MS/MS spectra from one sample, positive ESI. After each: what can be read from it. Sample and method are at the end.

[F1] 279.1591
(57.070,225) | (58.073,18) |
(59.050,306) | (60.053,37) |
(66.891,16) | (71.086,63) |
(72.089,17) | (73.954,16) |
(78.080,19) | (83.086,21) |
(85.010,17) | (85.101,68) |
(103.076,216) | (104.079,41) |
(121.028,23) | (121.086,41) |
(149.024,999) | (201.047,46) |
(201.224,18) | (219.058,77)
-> The ion is C16H23O4+. Confidence 1.00. RT = 657 s CE 35.
Ranked candidates for C16H22O4 [M+H]+: Octyl hydrogen phthalate, CCCCCCCCOC(=O)c1ccccc1C(=O)O 0.16 | Diisobutyl phthalate, CC(C)COC(=O)c1ccccc1C(=O)OCC(C)C 0.07 | Dibutyl phthalate, CCCCOC(=O)c1ccccc1C(=O)OCCCC 0.05 | not listed 0.72

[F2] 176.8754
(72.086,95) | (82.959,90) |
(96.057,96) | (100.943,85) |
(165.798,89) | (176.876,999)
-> Not annotated. RT = 579 s CE 35.

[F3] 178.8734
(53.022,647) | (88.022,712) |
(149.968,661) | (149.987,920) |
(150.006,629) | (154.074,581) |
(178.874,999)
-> No annotation. RT = 1033 s CE 35.

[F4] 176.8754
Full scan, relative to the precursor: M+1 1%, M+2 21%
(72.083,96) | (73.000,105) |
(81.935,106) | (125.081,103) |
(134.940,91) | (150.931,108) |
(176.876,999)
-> Unassigned. RT = 963 s CE 35.

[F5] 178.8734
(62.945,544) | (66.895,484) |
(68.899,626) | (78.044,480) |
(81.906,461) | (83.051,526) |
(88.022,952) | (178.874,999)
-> Not annotated. RT = 830 s CE 35.

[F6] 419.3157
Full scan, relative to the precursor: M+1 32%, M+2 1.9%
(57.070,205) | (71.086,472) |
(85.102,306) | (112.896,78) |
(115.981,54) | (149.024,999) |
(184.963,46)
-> Formula only (level 4): ion C26H43O4+; adduct uncertain. RT = 832 s CE 35.

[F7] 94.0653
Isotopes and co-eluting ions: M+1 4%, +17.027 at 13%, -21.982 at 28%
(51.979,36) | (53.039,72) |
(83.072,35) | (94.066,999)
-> The ion is C6H8N+. Confidence 0.97. RT = 921 s CE 35.

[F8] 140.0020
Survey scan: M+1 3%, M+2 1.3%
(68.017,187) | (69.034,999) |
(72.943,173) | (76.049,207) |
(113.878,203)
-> Not annotated. RT = 867 s CE 35.

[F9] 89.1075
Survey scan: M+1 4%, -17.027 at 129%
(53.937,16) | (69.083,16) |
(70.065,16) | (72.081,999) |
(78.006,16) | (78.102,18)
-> Ion C4H13N2+, likely [M+H]+ of C4H12N2; structure open. Confidence 0.87. RT = 597 s CE 35.
Ranked candidates for C4H12N2 [M+H]+: Putrescine, NCCCCN 0.15 | 1,1-Dimethylethylenediamine, CN(C)CCN 0.04 | N'-methylpropane-1,3-diamine, CNCCCN 0.04 | N-Ethylethylenediamine, CCNCCN 0.03 | not listed 0.74

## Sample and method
Sample origin: Vibrio cholerae
Mass spectrometer: Thermo Fusion Orbitrap
Material: bacterial cells
Genotype: wild type
Method: hilic pos
Strain: N16961 background
This injection: sample source: Bacterial origin
Dataset: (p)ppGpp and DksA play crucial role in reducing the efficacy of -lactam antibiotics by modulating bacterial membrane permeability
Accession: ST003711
